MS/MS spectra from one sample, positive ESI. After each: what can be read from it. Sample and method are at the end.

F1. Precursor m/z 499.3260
strong (>30%): 81.070 [C6H9+] 85.029 [C4H5O2+] 95.086 [C7H11+] 133.101 [C10H13+] 151.112 [C10H15O+] 283.242 301.252 [C21H33O+]
medium (5-30%): 67.055 [C5H7+] 69.034 [C4H5O+] 79.055 [C6H7+] 91.055 [C7H7+] 93.070 [C7H9+] 97.029 [C5H5O2+] 105.070 [C8H9+] 107.086 [C8H11+] 109.101 [C8H13+] 119.086 [C9H11+] 121.101 [C9H13+] 127.039 [C6H7O3+] 131.086 [C10H11+] 135.117 [C10H15+] 145.049 [C6H9O4+] 145.101 [C11H13+] 147.117 [C11H15+] 149.132 [C11H17+] 157.101 [C12H13+] 159.117 [C12H15+] 161.132 [C12H17+] 173.132 [C13H17+] 175.148 [C13H19+] 187.148 [C14H19+] 189.164 [C14H21+] 201.163 [C15H21+] 215.179 [C16H23+] 217.158 [C15H21O+] 257.226 [C19H29+]
Assignment: Likely formula C27H46O8 ([M+H]+, ion C27H47O8+). Estimated probability 0.97. Collision energy 27.5.

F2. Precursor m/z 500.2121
strong (>30%): 109.101 [C8H13+] 121.028 [C7H5O2+] 137.096 [C9H13O+] 165.091 [C10H13O2+] 309.133 [C16H21O6+]
medium (5-30%): 67.055 [C5H7+] 69.034 [C4H5O+] 71.050 [C4H7O+] 81.034 [C5H5O+] 81.070 [C6H9+] 85.029 [C4H5O2+] 93.070 [C7H9+] 95.049 [C6H7O+] 95.086 [C7H11+] 97.029 [C5H5O2+] 107.085 [C8H11+] 109.029 [C6H5O2+] 119.086 [C9H11+] 127.039 [C6H7O3+] 139.039 [C7H7O3+] 147.044 [C9H7O2+] 155.106 [C9H15O2+] 156.102 [C8H14NO2+] 165.127 [C11H17O+] 177.054 [C10H9O3+] 183.101 [C10H15O3+] 201.112 [C10H17O4+] 283.081 [C13H15O7+] 291.122 [C16H19O5+] 327.143 [C16H23O7+]
weak (<5%): 55.055 [C4H7+] 91.055 [C7H7+] 99.045 [C5H7O2+] 105.070 [C8H9+] 121.101 [C9H13+] 130.087
Assignment: Likely formula C23H30O11 ([M+NH4]+, ion C23H34NO11+). Estimated probability 0.99. Collision energy 27.5.

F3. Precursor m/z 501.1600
strong (>30%): 147.044 [C9H7O2+]
medium (5-30%): 91.055 [C7H7+] 119.049 [C8H7O+]
weak (<5%): 137.060 [C8H9O2+]
Assignment: Ion formula C22H29O13+; adduct and structure open. Estimated probability 0.99. Collision energy 27.5.

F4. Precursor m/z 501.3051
strong (>30%): 55.055 [C4H7+] 67.055 [C5H7+] 69.071 [C5H9+] 81.070 [C6H9+] 93.070 [C7H9+] 95.086 [C7H11+] 97.102 [C7H13+] 105.070 [C8H9+] 107.086 [C8H11+] 109.101 [C8H13+] 119.086 [C9H11+] 121.101 [C9H13+] 123.117 [C9H15+] 139.039 [C7H7O3+] 143.106 [C8H15O2+] 447.272 465.284 [C26H41O7+]
medium (5-30%): 69.034 [C4H5O+] 79.055 [C6H7+] 81.034 [C5H5O+] 85.029 [C4H5O2+] 91.055 [C7H7+] 95.049 [C6H7O+] 109.029 [C6H5O2+] 125.096 [C8H13O+] 127.039 [C6H7O3+] 131.085 [C10H11+] 133.101 [C10H13+] 135.117 [C10H15+] 145.101 [C11H13+] 147.116 [C11H15+] 159.117 [C12H15+] 173.132 [C13H17+] 303.232 [C20H31O2+] 321.243 [C20H33O3+] 483.297 [C26H43O8+]
Assignment: Ion formula C26H45O9+; adduct and structure open. Estimated probability 0.99. Collision energy 27.5.

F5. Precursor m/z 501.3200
strong (>30%): 81.070 [C6H9+] 95.086 [C7H11+] 105.070 [C8H9+] 107.086 [C8H11+] 119.086 [C9H11+] 133.101 [C10H13+] 145.101 [C11H13+] 159.117 [C12H15+] 175.148 [C13H19+] 177.164 [C13H21+] 187.148 [C14H19+] 201.163 [C15H21+] 419.294 [C29H39O2+] 437.305 [C29H41O3+] 455.315 465.300 [C30H41O4+]
medium (5-30%): 91.054 [C7H7+] 93.070 [C7H9+] 121.101 [C9H13+] 131.085 [C10H11+] 143.085 [C11H11+] 147.116 [C11H15+] 149.132 [C11H17+] 157.101 [C12H13+] 161.132 [C12H17+] 163.148 [C12H19+] 171.117 [C13H15+] 173.132 [C13H17+] 185.132 [C14H17+] 189.127 189.163 [C14H21+] 199.148 [C15H19+] 231.137 249.148 265.143 435.289
Assignment: Level 3: related to the [M+H]+ ion of ilexgeninA, CC1CCC2(C(=O)O)CCC3(C)C(=CCC4C5(C)CCC(O)C(C)(C(=O)O)C5CCC43C)C2C1(C)O, with -H2 (-2.0157 Da). Ion C30H45O6+, neutral C30H44O6. The formula is firmer than the structure. Collision energy 27.5.

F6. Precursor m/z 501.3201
strong (>30%): 81.070 [C6H9+] 95.086 [C7H11+] 105.070 [C8H9+] 107.086 [C8H11+] 119.086 [C9H11+] 131.085 [C10H11+] 133.101 [C10H13+] 145.101 [C11H13+] 157.101 [C12H13+] 159.117 [C12H15+] 173.132 [C13H17+] 185.132 [C14H17+] 199.148 [C15H19+] 203.143 [C14H19O+] 455.314 501.323 [C30H45O6+ precursor]
medium (5-30%): 67.055 [C5H7+] 69.071 91.055 [C7H7+] 93.070 [C7H9+] 109.101 [C8H13+] 121.101 [C9H13+] 139.039 143.085 [C11H11+] 147.117 [C11H15+] 161.132 [C12H17+] 171.117 [C13H15+] 175.148 [C13H19+] 183.116 [C14H15+] 187.148 [C14H19+] 201.164 [C15H21+] 419.295 437.305 447.289 465.300 [C30H41O4+] 483.311 [C30H43O5+]
Assignment: Level 3: related to the [M+H-H2O]+ ion of 9-acetyl-17-hydroxy-10,14-dimethyl-20-oxahexacyclo[11.9.0.0<2,10>.0<4,9>.0<14, 19>.0<19,21>]docosane, CC(=O)C12CCCCC1CC1C3CC4OC45CC(O)CCC5(C)C3CCC12C, with +C5H8O4 (+132.0423 Da). That gives C30H45O6+. The formula is firmer than the structure. Collision energy 27.5.

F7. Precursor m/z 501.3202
strong (>30%): 105.070 [C8H9+] 107.086 [C8H11+] 119.086 [C9H11+] 131.085 [C10H11+] 145.101 [C11H13+] 173.132 [C13H17+] 185.132 [C14H17+] 455.315 501.321 [C30H45O6+ precursor]
medium (5-30%): 55.055 69.071 79.055 [C6H7+] 81.070 [C6H9+] 91.055 [C7H7+] 93.070 [C7H9+] 95.086 [C7H11+] 109.101 [C8H13+] 121.101 [C9H13+] 133.101 [C10H13+] 143.085 [C11H11+] 147.117 [C11H15+] 157.101 [C12H13+] 159.117 [C12H15+] 161.132 [C12H17+] 171.116 [C13H15+] 175.148 [C13H19+] 183.117 [C14H15+] 187.148 [C14H19+] 189.127 [C13H17O+] 199.148 [C15H19+] 201.163 [C15H21+] 203.143 [C14H19O+] 245.153 419.294 437.307 465.299 [C30H41O4+]
Assignment: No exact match. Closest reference: 9-acetyl-17-hydroxy-10,14-dimethyl-20-oxahexacyclo[11.9.0.0<2,10>.0<4,9>.0<14, 19>.0<19,21>]docosane, CC(=O)C12CCCCC1CC1C3CC4OC45CC(O)CCC5(C)C3CCC12C ([M+H-H2O]+ 369.2788), shifted by +132.0423 (+C5H8O4). That gives C30H45O6+. The link is tentative. Collision energy 27.5.

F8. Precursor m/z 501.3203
strong (>30%): 119.086 [C9H11+] 145.101 [C11H13+] 187.148 [C14H19+] 201.164 [C15H21+] 455.315 [C29H43O4+]
medium (5-30%): 81.070 [C6H9+] 91.055 [C7H7+] 93.070 [C7H9+] 95.086 [C7H11+] 105.070 [C8H9+] 107.086 [C8H11+] 121.101 [C9H13+] 131.086 [C10H11+] 133.101 [C10H13+] 135.117 [C10H15+] 147.117 [C11H15+] 149.133 [C11H17+] 157.101 [C12H13+] 159.117 [C12H15+] 161.132 [C12H17+] 163.148 [C12H19+] 171.117 [C13H15+] 173.132 [C13H17+] 175.148 [C13H19+] 177.164 [C13H21+] 185.132 [C14H17+] 189.163 [C14H21+] 199.148 [C15H19+] 201.128 [C14H17O+] 265.143 [C15H21O4+] 279.159 [C16H23O4+] 419.293 [C29H39O2+] 437.305 [C29H41O3+] 465.298 483.310 [C30H43O5+] 501.320 [C30H45O6+ precursor]
Assignment: Likely formula C30H44O6 ([M+H]+, ion C30H45O6+). Estimated probability 0.74. Collision energy 27.5.

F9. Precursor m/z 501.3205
strong (>30%): 95.086 [C7H11+] 105.070 [C8H9+] 107.086 [C8H11+] 119.086 [C9H11+] 121.101 [C9H13+] 145.101 [C11H13+] 159.117 [C12H15+] 177.164 [C13H21+] 187.148 [C14H19+] 437.304 [C29H41O3+] 455.315 [C29H43O4+] 501.323 [C30H45O6+ precursor]
medium (5-30%): 67.055 [C5H7+] 81.070 [C6H9+] 91.055 [C7H7+] 93.070 [C7H9+] 109.102 [C8H13+] 131.086 [C10H11+] 133.101 [C10H13+] 143.086 [C11H11+] 147.117 [C11H15+] 157.101 [C12H13+] 161.132 [C12H17+] 163.149 [C12H19+] 171.117 [C13H15+] 173.132 [C13H17+] 175.148 [C13H19+] 185.132 [C14H17+] 189.164 [C14H21+] 199.149 [C15H19+] 201.163 [C15H21+] 249.147 265.143 [C15H21O4+] 419.294 [C29H39O2+] 465.297 483.309 [C30H43O5+]
Assignment: Likely formula C30H44O6 ([M+H]+, ion C30H45O6+). Estimated probability 0.82. Collision energy 27.5.

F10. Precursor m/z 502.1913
strong (>30%): 90.055 [C3H8NO2+] 184.097 [C9H14NO3+] 202.107 [C9H16NO4+] 328.139 [C15H22NO7+] 484.181 [C22H30NO11+]
medium (5-30%): 55.019 [C3H3O+] 57.071 [C4H9+] 69.034 [C4H5O+] 69.071 [C5H9+] 70.030 [C3H4NO+] 72.045 [C3H6NO+] 73.029 [C3H5O2+] 81.034 [C5H5O+] 85.029 [C4H5O2+] 85.065 [C5H9O+] 95.050 [C6H7O+] 97.029 [C5H5O2+] 98.024 [C4H4NO2+] 109.029 [C6H5O2+] 116.034 [C4H6NO3+] 121.029 [C7H5O2+] 124.076 [C7H10NO+] 127.039 [C6H7O3+] 132.066 [C5H10NO3+] 142.086 [C7H12NO2+] 145.049 [C6H9O4+] 147.044 [C9H7O2+] 177.054 [C10H9O3+] 211.096 [C11H15O4+] 220.118 [C9H18NO5+] 230.103 [C10H16NO5+] 234.097 [C9H16NO6+] 262.128 [C11H20NO6+] 310.128 [C15H20NO6+] 346.149 [C15H24NO8+] 364.159 [C15H26NO9+]
Assignment: Ion formula C22H32NO12+; adduct and structure open. Estimated probability 0.98. Collision energy 27.5.

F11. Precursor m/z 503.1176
strong (>30%): 97.029 [C5H5O2+] 287.054 [C15H11O6+] 299.055 [C16H11O6+]
medium (5-30%): 69.034 [C4H5O+] 85.029 [C4H5O2+] 121.028 [C7H5O2+] 157.049 [C7H9O4+] 217.070 [C9H13O6+] 337.070 [C19H13O6+] 365.065 [C20H13O7+] 383.075 [C20H15O8+] 503.118 [C24H23O12+ precursor]
weak (<5%): 81.071 105.070 147.117 [C11H15+] 153.018 173.132 191.143 313.070 323.258 425.086 443.097
Assignment: Ion formula C24H23O12+; adduct and structure open. Likely class: Flavonoids. Estimated probability 1.00. Collision energy 27.5.

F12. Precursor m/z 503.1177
strong (>30%): 97.029 [C5H5O2+] 287.055 [C15H11O6+]
medium (5-30%): 69.034 [C4H5O+] 81.071 [C6H9+] 85.029 [C4H5O2+] 93.070 [C7H9+] 95.086 [C7H11+] 107.086 [C8H11+] 119.086 [C9H11+] 121.029 [C7H5O2+] 157.049 [C7H9O4+] 217.070 [C9H13O6+]
weak (<5%): 67.055 69.070 105.070 [C8H9+] 109.101 [C8H13+] 115.039 121.101 127.039 133.101 [C10H13+] 153.018 [C7H5O4+] 159.117
Assignment: Ion formula C24H23O12+; adduct and structure open. Likely class: Flavonoids. Estimated probability 1.00. Collision energy 27.5.
